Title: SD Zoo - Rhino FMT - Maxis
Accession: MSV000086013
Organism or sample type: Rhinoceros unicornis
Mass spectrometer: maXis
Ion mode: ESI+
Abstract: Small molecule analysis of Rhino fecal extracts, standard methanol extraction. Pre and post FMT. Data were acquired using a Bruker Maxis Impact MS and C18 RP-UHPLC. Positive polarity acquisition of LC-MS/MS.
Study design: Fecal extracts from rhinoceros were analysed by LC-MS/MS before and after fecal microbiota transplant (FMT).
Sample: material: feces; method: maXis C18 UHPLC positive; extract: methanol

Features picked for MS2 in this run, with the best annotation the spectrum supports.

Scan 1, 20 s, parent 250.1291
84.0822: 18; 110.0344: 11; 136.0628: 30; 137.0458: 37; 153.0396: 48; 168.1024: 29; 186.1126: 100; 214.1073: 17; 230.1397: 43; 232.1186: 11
Likely formula C10H19NO6 ([M+H]+, ion C10H20NO6+). (p = 0.92).
Annotated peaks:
- 137.0458: C4H9O5+
- 153.0396: C4H9O6+ loss of C6H11N
- 168.1024: C9H14NO2+ loss of CH6O4
- 186.1126: C9H16NO3+ loss of CH2O2 + H2O
- 214.1073: C10H16NO4+ loss of 2 H2O
- 232.1186: C10H18NO5+ loss of H2O

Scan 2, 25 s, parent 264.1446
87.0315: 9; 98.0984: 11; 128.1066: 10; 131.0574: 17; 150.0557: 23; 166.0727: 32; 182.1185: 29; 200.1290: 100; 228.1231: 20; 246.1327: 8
Likely formula C11H21NO6 ([M+H]+, ion C11H22NO6+). (p = 0.94).
Possible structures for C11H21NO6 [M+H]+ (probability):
- CC(C)CC(NCC(=O)C(O)C(O)CO)C(=O)O: 0.12
- CC(C)CC(NCC1(O)OCC(O)C1O)C(=O)O (in silico): 0.11
- something else: 0.77
Annotated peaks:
- 128.1066: C7H14NO+
- 150.0557: C8H8NO2+
- 182.1185: C10H16NO2+ loss of CH6O4
- 200.1290: C10H18NO3+ loss of CH2O2 + H2O
- 228.1231: C11H18NO4+ loss of 2 H2O

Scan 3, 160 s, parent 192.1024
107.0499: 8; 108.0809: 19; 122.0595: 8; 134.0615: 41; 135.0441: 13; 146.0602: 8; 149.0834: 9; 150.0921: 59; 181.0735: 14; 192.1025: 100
Ion formula C11H14NO2+; adduct and structure open. (p = 1.00).
Annotated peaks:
- 107.0499: C7H7O+ loss of C4H7NO
- 108.0809: C7H10N+ loss of C4H4O2
- 122.0595: C7H8NO+ loss of C4H6O
- 135.0441: C8H7O2+ loss of C3H7N
- 146.0602: C9H8NO+ loss of C2H6O
- 149.0834: C9H11NO+•
- 150.0921: C9H12NO+ loss of C2H2O
- 192.1025: precursor

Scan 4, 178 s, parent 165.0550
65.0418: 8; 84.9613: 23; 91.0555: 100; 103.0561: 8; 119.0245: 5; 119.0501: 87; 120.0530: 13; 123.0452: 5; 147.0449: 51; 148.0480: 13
Ion formula C9H9O3+; adduct and structure open. Another ion of the same compound would help confirm this. (p = 0.98).
Annotated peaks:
- 91.0555: C7H7+ loss of C2H2O3
- 119.0501: C8H7O+ loss of CH2O2
- 147.0449: C9H7O2+ loss of H2O

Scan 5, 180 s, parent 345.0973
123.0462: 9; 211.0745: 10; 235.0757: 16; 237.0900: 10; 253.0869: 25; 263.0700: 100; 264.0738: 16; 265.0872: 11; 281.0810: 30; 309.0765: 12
Likely formula C18H16O7 ([M+H]+, ion C18H17O7+). (p = 0.97).
Annotated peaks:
- 235.0757: C16H11O2+
- 253.0869: C16H13O3+ loss of C2H4O4
- 263.0700: C17H11O3+ loss of CH6O4
- 265.0872: C17H13O3+ loss of CH4O4
- 281.0810: C17H13O4+ loss of CH2O2 + H2O
- 309.0765: C18H13O5+ loss of 2 H2O

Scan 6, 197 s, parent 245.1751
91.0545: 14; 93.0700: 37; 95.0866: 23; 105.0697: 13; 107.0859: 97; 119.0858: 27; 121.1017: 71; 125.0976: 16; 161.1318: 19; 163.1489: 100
Ion formula C13H25O4+; adduct and structure open. (p = 1.00).
Annotated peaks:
- 91.0545: C7H7+
- 93.0700: C7H9+
- 95.0866: C7H11+
- 105.0697: C8H9+
- 107.0859: C8H11+
- 119.0858: C9H11+
- 121.1017: C9H13+
- 163.1489: C12H19+ loss of CH6O4

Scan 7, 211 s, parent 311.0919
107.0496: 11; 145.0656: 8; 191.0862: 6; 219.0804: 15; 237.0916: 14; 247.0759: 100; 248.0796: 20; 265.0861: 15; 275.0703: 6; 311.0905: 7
Ion formula C18H15O5+; adduct and structure open. (p = 1.00).
Annotated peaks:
- 107.0496: C7H7O+
- 145.0656: C10H9O+
- 191.0862: C15H11+
- 219.0804: C16H11O+ loss of C2H4O4
- 237.0916: C16H13O2+ loss of C2H2O3
- 247.0759: C17H11O2+ loss of CH2O2 + H2O
- 265.0861: C17H13O3+ loss of CH2O2
- 275.0703: C18H11O3+ loss of 2 H2O
- 311.0905: precursor

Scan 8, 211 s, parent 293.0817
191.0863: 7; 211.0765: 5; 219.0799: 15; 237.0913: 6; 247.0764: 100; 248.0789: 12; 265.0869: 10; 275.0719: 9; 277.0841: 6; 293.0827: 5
Ion formula C18H13O4+; adduct and structure open. (p = 1.00).
Possible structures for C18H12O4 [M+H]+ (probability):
- 2,3-bis(4-hydroxyphenyl)cyclohexa-2,5-diene-1,4-dione, O=C1C=CC(=O)C(c2ccc(O)cc2)=C1c1ccc(O)cc1: 0.06
- 4,5,9-trihydroxy-2-methylbenzo[b]fluoren-10-one, Cc1cc(O)c2c(c1)C=C1C(=O)c3c(O)cccc3C(O)=C12: 0.04
- something else: 0.90
Annotated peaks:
- 191.0863: C15H11+
- 211.0765: C14H11O2+ loss of C4H2O2
- 237.0913: C16H13O2+ loss of C2O2
- 247.0764: C17H11O2+ loss of CH2O2
- 265.0869: C17H13O3+ loss of CO
- 275.0719: C18H11O3+ loss of H2O
- 293.0827: precursor

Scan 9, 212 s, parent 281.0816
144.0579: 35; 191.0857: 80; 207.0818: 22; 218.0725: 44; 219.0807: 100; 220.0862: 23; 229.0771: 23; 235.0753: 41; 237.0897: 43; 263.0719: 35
Likely formula C17H12O4 ([M+H]+, ion C17H13O4+). (p = 0.99).
Annotated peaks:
- 144.0579: C10H8O+•
- 191.0857: C15H11+ loss of C2H2O4
- 207.0818: C15H11O+ loss of C2H2O3
- 218.0725: C16H10O+•
- 219.0807: C16H11O+ loss of CH2O3
- 235.0753: C16H11O2+ loss of CH2O2
- 263.0719: C17H11O3+ loss of H2O

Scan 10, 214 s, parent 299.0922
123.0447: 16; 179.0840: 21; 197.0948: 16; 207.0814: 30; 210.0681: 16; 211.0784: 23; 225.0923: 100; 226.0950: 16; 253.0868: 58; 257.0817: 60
Ion formula C17H15O5+; adduct and structure open. (p = 1.00).
Annotated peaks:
- 207.0814: C15H11O+ loss of C2H4O4
- 210.0681: C14H10O2+•
- 225.0923: C15H13O2+ loss of C2H2O3
- 253.0868: C16H13O3+ loss of CH2O2
- 257.0817: C15H13O4+ loss of C2H2O

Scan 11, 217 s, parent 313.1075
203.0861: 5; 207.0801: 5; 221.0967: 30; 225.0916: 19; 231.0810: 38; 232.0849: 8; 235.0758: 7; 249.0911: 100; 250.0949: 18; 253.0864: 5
Likely formula C18H16O5 ([M+H]+, ion C18H17O5+). (p = 0.97).
Annotated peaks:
- 203.0861: C16H11+
- 207.0801: C15H11O+
- 221.0967: C16H13O+ loss of C2H4O4
- 225.0916: C15H13O2+ loss of C3H4O3
- 231.0810: C17H11O+ loss of CH6O4
- 235.0758: C16H11O2+ loss of C2H6O3
- 249.0911: C17H13O2+ loss of CH2O2 + H2O
- 253.0864: C16H13O3+ loss of C2H4O2

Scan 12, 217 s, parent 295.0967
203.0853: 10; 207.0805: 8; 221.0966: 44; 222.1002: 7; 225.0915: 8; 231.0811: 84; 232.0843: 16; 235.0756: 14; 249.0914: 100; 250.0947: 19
Ion formula C18H15O4+; adduct and structure open. (p = 1.00).
Annotated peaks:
- 203.0853: C16H11+ loss of C2H4O4
- 207.0805: C15H11O+ loss of C3H4O3
- 221.0966: C16H13O+ loss of C2H2O3
- 225.0915: C15H13O2+ loss of C3H2O2
- 231.0811: C17H11O+ loss of CH2O2 + H2O
- 235.0756: C16H11O2+ loss of C2H4O2
- 249.0914: C17H13O2+ loss of CH2O2

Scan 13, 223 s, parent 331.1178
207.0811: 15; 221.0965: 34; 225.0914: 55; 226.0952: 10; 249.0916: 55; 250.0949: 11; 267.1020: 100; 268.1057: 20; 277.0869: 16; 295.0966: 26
Likely formula C18H18O6 ([M+H]+, ion C18H19O6+). (p = 1.00).
Annotated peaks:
- 207.0811: C15H11O+
- 221.0965: C16H13O+
- 225.0914: C15H13O2+
- 249.0916: C17H13O2+ loss of CH6O4
- 267.1020: C17H15O3+ loss of CH2O2 + H2O
- 277.0869: C18H13O3+ loss of 3 H2O
- 295.0966: C18H15O4+ loss of 2 H2O

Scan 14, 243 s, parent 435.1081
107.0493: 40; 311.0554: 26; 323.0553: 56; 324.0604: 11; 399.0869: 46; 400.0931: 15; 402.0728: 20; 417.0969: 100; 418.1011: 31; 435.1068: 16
Likely formula C24H18O8 ([M+H]+, ion C24H19O8+). (p = 0.94).
Annotated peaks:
- 107.0493: C7H7O+
- 311.0554: C17H11O6+
- 323.0553: C18H11O6+
- 399.0869: C24H15O6+ loss of 2 H2O
- 402.0728: C23H14O7+•
- 417.0969: C24H17O7+ loss of H2O
- 435.1068: precursor

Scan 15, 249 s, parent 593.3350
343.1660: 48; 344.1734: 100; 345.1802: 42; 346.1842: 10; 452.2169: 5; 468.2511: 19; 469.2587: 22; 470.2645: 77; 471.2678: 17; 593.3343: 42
Likely formula C33H44N4O6 ([M+H]+, ion C33H45N4O6+). Likely class: Tetrapyrroles and derivatives. (p = 0.97).
Possible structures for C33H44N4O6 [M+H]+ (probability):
- Urobilinogen, CCC1=C(C)C(Cc2[nH]c(Cc3[nH]c(CC4NC(=O)C(C)=C4CC)c(C)c3CCC(=O)O)c(CCC(=O)O)c2C)NC1=O: 0.49
- CCC1=C(C)C(Cc2[nH]c(Cc3[nH]c(CC4NC(=O)C(CC)=C4C)c(C)c3CCC(=O)O)c(CCC(=O)O)c2C)NC1=O: 0.03
- CCC=C(C)C(Cc1[nH]c(C=C2N=C(CC3NC(=O)C(C)=C3CC)C(C)=C2CCC(=O)O)c(CCC(=O)O)c1C)NC=O: 0.03
- something else: 0.45
Annotated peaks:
- 343.1660: C19H23N2O4+
- 344.1734: C19H24N2O4+•
- 468.2511: C26H34N3O5+
- 470.2645: C26H36N3O5+
- 593.3343: precursor

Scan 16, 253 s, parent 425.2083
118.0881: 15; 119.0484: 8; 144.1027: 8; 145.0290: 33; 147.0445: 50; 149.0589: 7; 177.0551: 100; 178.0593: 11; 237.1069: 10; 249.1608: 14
Likely formula C24H28N2O5 ([M+H]+, ion C24H29N2O5+). (p = 0.90).
Possible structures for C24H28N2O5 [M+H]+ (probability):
- COc1cc(C=CC(=O)NCCCCCNC(=O)C=Cc2ccc(O)cc2)ccc1O (in silico): 0.22
- something else: 0.78
Annotated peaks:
- 144.1027: C7H14NO2+
- 145.0290: C9H5O2+
- 147.0445: C9H7O2+
- 177.0551: C10H9O3+
- 249.1608: C14H21N2O2+

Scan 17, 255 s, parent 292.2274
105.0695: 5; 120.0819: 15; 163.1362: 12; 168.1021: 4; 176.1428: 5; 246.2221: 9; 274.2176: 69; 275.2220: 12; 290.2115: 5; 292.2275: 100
Likely formula C18H29NO2 ([M+H]+, ion C18H30NO2+). (p = 0.96).
Annotated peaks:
- 105.0695: C8H9+
- 120.0819: C8H10N+
- 163.1362: C11H17N+•
- 168.1021: C9H14NO2+
- 246.2221: C17H28N+ loss of CH2O2
- 274.2176: C18H28NO+ loss of H2O
- 292.2275: precursor

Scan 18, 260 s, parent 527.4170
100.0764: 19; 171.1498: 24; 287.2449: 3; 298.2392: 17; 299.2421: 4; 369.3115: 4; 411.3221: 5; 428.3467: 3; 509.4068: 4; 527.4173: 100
Likely formula C28H54N4O5 ([M+H]+, ion C28H55N4O5+). Likely class: Fatty Acyls. (p = 0.96).
Annotated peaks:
- 100.0764: C5H10NO+
- 171.1498: C9H19N2O+
- 287.2449: C14H31N4O2+
- 298.2392: C17H32NO3+
- 369.3115: C21H41N2O3+
- 411.3221: C23H43N2O4+
- 509.4068: C28H53N4O4+ loss of H2O
- 527.4173: precursor

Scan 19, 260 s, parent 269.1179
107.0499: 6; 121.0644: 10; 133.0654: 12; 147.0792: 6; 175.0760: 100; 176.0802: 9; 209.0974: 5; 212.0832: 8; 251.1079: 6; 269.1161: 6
Ion formula C17H17O3+; adduct and structure open. (p = 1.00).
Possible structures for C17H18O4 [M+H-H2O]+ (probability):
- Diphenolic acid, CC(CCC(=O)O)(c1ccc(O)cc1)c1ccc(O)cc1: 0.30
- something else: 0.70
Annotated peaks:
- 107.0499: C7H7O+
- 121.0644: C8H9O+
- 133.0654: C9H9O+
- 175.0760: C11H11O2+ loss of C6H6O
- 209.0974: C15H13O+ loss of C2H4O2
- 251.1079: C17H15O2+ loss of H2O
- 269.1161: precursor

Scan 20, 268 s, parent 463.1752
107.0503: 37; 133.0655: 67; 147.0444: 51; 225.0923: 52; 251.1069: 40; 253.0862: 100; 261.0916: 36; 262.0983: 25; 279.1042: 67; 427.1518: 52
Ion formula C27H27O7+; adduct and structure open. (p = 0.95).
Annotated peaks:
- 107.0503: C7H7O+
- 133.0655: C9H9O+
- 147.0444: C9H7O2+
- 225.0923: C15H13O2+
- 251.1069: C17H15O2+
- 253.0862: C16H13O3+
- 261.0916: C18H13O2+

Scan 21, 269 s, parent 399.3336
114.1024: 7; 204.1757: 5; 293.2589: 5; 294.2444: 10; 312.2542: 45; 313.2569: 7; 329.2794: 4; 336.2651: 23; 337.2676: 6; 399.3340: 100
Likely formula C21H42N4O3 ([M+H]+, ion C21H43N4O3+). (p = 0.77).
Annotated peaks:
- 114.1024: C5H12N3+
- 204.1757: C14H22N+
- 293.2589: C18H33N2O+
- 294.2444: C18H32NO2+
- 312.2542: C18H34NO3+ loss of C3H9N3
- 329.2794: C18H37N2O3+ loss of C3H6N2
- 336.2651: C19H34N3O2+ loss of C2H9NO
- 399.3340: precursor

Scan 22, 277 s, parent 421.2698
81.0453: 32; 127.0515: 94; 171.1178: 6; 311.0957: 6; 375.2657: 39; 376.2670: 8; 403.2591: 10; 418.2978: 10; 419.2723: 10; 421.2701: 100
Ion formula C23H37N2O5+; adduct and structure open. (p = 0.93).
Annotated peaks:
- 81.0453: C4H5N2+
- 127.0515: C5H7N2O2+
- 171.1178: C13H15+
- 375.2657: C22H35N2O3+ loss of CH2O2
- 403.2591: C23H35N2O4+ loss of H2O
- 421.2701: precursor

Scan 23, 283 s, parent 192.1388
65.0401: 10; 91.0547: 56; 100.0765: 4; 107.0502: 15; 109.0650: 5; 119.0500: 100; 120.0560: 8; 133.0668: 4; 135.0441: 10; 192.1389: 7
Ion formula C12H18NO+; adduct and structure open. Likely class: Benzene and substituted derivatives. (p = 1.00).
Annotated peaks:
- 91.0547: C7H7+
- 100.0765: C5H10NO+ loss of C7H8
- 107.0502: C7H7O+ loss of C5H11N
- 109.0650: C7H9O+ loss of C5H9N
- 119.0500: C8H7O+ loss of C4H11N
- 192.1389: precursor

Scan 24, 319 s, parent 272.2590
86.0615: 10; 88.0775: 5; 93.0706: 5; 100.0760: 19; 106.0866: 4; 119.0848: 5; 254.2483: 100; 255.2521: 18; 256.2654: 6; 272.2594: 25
Likely formula C16H33NO2 ([M+H]+, ion C16H34NO2+). (p = 0.79).
Possible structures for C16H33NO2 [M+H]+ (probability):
- CCCCCCCCCCCCN1CCOC(O)C1 (in silico): 0.11
- something else: 0.89
Annotated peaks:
- 93.0706: C7H9+
- 100.0760: C5H10NO+
- 106.0866: C4H12NO2+
- 254.2483: C16H32NO+ loss of H2O
- 272.2594: precursor

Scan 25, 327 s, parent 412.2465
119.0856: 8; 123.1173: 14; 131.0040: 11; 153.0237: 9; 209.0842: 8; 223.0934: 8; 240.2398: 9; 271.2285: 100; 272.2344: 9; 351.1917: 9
Level 3: LPE 13:0 | C18H38NO7P | [M+H]+. The spectrum gives chain length, not branching or attachment site.
Annotated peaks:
- 119.0856: C9H11+
- 123.1173: C9H15+
- 271.2285: C16H31O3+

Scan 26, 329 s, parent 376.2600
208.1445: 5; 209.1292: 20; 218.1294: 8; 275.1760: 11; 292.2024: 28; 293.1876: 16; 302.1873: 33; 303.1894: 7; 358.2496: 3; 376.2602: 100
Ion formula C21H34N3O3+; adduct and structure open. (p = 0.94).
Annotated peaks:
- 208.1445: C11H18N3O+
- 209.1292: C11H17N2O2+
- 218.1294: C12H16N3O+
- 275.1760: C16H23N2O2+
- 292.2024: C16H26N3O2+ loss of C5H8O
- 293.1876: C16H25N2O3+ loss of C5H9N
- 302.1873: C17H24N3O2+ loss of C4H10O
- 358.2496: C21H32N3O2+ loss of H2O
- 376.2602: precursor

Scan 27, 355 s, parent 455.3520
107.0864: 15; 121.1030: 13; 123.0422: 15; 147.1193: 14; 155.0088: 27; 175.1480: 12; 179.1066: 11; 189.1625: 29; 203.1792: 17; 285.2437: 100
Ion formula C30H47O3+; adduct and structure open. (p = 0.91).
Possible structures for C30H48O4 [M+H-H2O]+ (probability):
- Hederagenin, CC1(C)CCC2(C(=O)O)CCC3(C)C(=CCC4C5(C)CCC(O)C(C)(CO)C5CCC43C)C2C1: 0.07
- Echinocystic acid, CC1(C)CCC2(C(=O)O)C(O)CC3(C)C(=CCC4C5(C)CCC(O)C(C)(C)C5CCC43C)C2C1: 0.03
- something else: 0.90
Annotated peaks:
- 107.0864: C8H11+
- 175.1480: C13H19+
- 179.1066: C11H15O2+
- 203.1792: C15H23+
- 285.2437: C17H33O3+

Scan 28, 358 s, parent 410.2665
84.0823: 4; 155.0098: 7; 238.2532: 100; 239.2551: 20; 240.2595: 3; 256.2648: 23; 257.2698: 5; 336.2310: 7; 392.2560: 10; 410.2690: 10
Lipid LPE O-14:1 (C19H40NO6P, [M+H]+); chains and positions are not fixed. (p = 0.92).
Annotated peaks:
- 238.2532: C16H32N+
- 256.2648: C16H34NO+
- 336.2310: C16H35NO4P+ loss of C3H6O2
- 392.2560: C19H39NO5P+ loss of H2O
- 410.2690: precursor

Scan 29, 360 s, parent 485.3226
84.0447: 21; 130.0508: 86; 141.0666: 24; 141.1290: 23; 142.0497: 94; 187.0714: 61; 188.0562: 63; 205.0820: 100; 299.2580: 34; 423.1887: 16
Likely formula C25H44N2O7 ([M+H]+, ion C25H45N2O7+). (p = 0.97).
Annotated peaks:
- 84.0447: C4H6NO+
- 130.0508: C5H8NO3+
- 141.0666: C6H9N2O2+
- 142.0497: C6H8NO3+
- 187.0714: C7H11N2O4+
- 188.0562: C7H10NO5+
- 205.0820: C7H13N2O5+
- 299.2580: C18H35O3+

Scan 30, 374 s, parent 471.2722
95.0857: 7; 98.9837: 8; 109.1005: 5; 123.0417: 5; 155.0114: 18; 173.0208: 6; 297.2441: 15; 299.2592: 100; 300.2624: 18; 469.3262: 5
Lipid LPG 15:0 (C21H43O9P, [M+H]+); chains and positions are not fixed. (p = 0.92).
Annotated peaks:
- 95.0857: C7H11+
- 98.9837: H4O4P+
- 155.0114: C3H8O5P+
- 173.0208: C3H10O6P+
- 297.2441: C18H33O3+
- 299.2592: C18H35O3+
